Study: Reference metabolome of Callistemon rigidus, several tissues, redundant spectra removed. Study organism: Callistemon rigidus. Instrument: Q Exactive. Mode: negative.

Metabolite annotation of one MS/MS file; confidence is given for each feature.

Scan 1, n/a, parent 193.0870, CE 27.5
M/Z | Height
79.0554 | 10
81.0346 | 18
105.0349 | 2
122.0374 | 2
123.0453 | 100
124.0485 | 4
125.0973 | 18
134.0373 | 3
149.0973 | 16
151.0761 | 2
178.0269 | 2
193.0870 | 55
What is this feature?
The ion is C11H13O3-.
Peak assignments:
  79.0554 C6H7-
  81.0346 C5H5O-
  123.0453 C7H7O2- (C4H6O lost)
  149.0973 C10H13O- (CO2 lost)
  193.0870 C11H13O3- precursor

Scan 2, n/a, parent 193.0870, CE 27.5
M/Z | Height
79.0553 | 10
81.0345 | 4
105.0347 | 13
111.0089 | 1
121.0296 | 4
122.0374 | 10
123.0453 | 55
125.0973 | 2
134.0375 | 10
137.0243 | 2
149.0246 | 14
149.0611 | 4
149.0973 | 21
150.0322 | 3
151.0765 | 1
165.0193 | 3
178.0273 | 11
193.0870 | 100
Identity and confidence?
The ion is C11H13O3-.
Peak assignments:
  79.0553 C6H7-
  81.0345 C5H5O-
  105.0347 C7H5O- (C4H8O2 lost)
  121.0296 C7H5O2- (C4H8O lost)
  122.0374 C7H6O2-•
  123.0453 C7H7O2- (C4H6O lost)
  134.0375 C8H6O2-•
  149.0246 C8H5O3- (C3H8 lost)
  149.0611 C9H9O2- (C2H4O lost)
  149.0973 C10H13O- (CO2 lost)
  193.0870 C11H13O3- precursor

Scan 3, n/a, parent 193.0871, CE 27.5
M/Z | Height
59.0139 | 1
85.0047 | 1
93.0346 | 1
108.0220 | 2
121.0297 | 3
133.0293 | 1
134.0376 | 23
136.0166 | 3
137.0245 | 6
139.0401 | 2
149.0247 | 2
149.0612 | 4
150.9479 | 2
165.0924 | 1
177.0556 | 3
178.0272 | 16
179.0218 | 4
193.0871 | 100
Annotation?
The ion is C11H13O3-.
Peak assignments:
  59.0139 C2H3O2-
  121.0297 C7H5O2- (C4H8O lost)
  133.0293 C8H5O2- (C3H8O lost)
  134.0376 C8H6O2-•
  136.0166 C7H4O3-•
  137.0245 C7H5O3- (C4H8 lost)
  139.0401 C7H7O3- (C4H6 lost)
  149.0247 C8H5O3- (C3H8 lost)
  149.0612 C9H9O2- (C2H4O lost)
  165.0924 C10H13O2- (CO lost)
  177.0556 C10H9O3- (CH4 lost)
  193.0871 C11H13O3- precursor

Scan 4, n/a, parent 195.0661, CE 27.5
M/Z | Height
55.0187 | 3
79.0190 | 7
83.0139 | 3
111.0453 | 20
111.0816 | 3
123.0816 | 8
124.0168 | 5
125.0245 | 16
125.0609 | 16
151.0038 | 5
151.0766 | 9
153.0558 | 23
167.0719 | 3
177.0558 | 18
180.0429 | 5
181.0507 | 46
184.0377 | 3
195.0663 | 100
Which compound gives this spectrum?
The ion is C10H11O4-.
Peak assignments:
  55.0187 C3H3O-
  79.0190 C5H3O-
  83.0139 C4H3O2-
  111.0453 C6H7O2- (C4H4O2 lost)
  111.0816 C7H11O- (C3O3 lost)
  123.0816 C8H11O- (C2O3 lost)
  124.0168 C6H4O3-•
  125.0245 C6H5O3- (C4H6O lost)
  125.0609 C7H9O2- (C3H2O2 lost)
  151.0766 C9H11O2- (CO2 lost)
  153.0558 C8H9O3- (C2H2O lost)
  167.0719 C9H11O3- (CO lost)
  177.0558 C10H9O3- (H2O lost)
  180.0429 C9H8O4-•
  181.0507 C9H9O4- (CH2 lost)
  195.0663 C10H11O4- precursor

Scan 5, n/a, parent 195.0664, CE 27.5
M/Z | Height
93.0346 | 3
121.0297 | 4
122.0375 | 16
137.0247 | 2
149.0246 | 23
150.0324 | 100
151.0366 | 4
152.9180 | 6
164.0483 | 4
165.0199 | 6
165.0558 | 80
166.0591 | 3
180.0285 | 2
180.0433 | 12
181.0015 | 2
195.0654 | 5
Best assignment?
The ion is C10H11O4-.
Peak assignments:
  121.0297 C7H5O2- (C3H6O2 lost)
  122.0375 C7H6O2-•
  149.0246 C8H5O3- (C2H6O lost)
  150.0324 C8H6O3-•
  165.0199 C8H5O4- (C2H6 lost)
  165.0558 C9H9O3- (CH2O lost)
  180.0433 C9H8O4-•
  195.0654 C10H11O4- precursor

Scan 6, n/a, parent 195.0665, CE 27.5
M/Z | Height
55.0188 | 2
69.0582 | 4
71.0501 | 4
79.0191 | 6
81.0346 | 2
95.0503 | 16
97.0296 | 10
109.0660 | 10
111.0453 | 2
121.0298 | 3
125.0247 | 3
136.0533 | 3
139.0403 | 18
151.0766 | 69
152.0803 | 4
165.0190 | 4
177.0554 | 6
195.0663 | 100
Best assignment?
The ion is C10H11O4-.
Peak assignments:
  71.0501 C4H7O-
  79.0191 C5H3O-
  95.0503 C6H7O-
  97.0296 C5H5O2- (C5H6O2 lost)
  109.0660 C7H9O- (C3H2O3 lost)
  121.0298 C7H5O2- (C3H6O2 lost)
  125.0247 C6H5O3- (C4H6O lost)
  139.0403 C7H7O3- (C3H4O lost)
  151.0766 C9H11O2- (CO2 lost)
  165.0190 C8H5O4- (C2H6 lost)
  177.0554 C10H9O3- (H2O lost)
  195.0663 C10H11O4- precursor

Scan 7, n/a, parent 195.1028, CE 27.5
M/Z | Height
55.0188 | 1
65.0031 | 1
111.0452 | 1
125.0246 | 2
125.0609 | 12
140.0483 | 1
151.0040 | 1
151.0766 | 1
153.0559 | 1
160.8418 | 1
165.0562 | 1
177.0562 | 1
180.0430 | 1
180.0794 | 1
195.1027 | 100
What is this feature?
C11H15O3-; most likely C11H16O3 as [M-H]-. No structure assigned.
Possible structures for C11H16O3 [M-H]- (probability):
  5-hydroxy-2,2,4,6,6-pentamethylcyclohex-4-ene-1,3-dione, CC1=C(O)C(C)(C)C(=O)C(C)(C)C1=O 0.38
  2-(1-hydroxybutylidene)-5-methylcyclohexane-1,3-dione, CCCC(O)=C1C(=O)CC(C)CC1=O 0.21
  CC(C)C(=O)C1C(=O)CC(C)(C)C1=O (in silico) 0.03
  other 0.38
Peak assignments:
  55.0188 C3H3O-
  65.0031 C4HO-
  111.0452 C6H7O2- (C5H8O lost)
  125.0246 C6H5O3- (C5H10 lost)
  125.0609 C7H9O2- (C4H6O lost)
  151.0766 C9H11O2- (C2H4O lost)
  153.0559 C8H9O3- (C3H6 lost)
  165.0562 C9H9O3- (C2H6 lost)
  195.1027 C11H15O3- precursor

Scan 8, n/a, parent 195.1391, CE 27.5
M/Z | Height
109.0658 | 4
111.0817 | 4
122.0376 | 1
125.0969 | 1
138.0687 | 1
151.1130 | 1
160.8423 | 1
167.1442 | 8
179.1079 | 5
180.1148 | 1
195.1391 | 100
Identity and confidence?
The ion is C12H19O2-.
Peak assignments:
  109.0658 C7H9O- (C5H10O lost)
  111.0817 C7H11O- (C5H8O lost)
  125.0969 C8H13O- (C4H6O lost)
  138.0687 C8H10O2-•
  151.1130 C10H15O- (C2H4O lost)
  167.1442 C11H19O- (CO lost)
  179.1079 C11H15O2- (CH4 lost)
  195.1391 C12H19O2- precursor
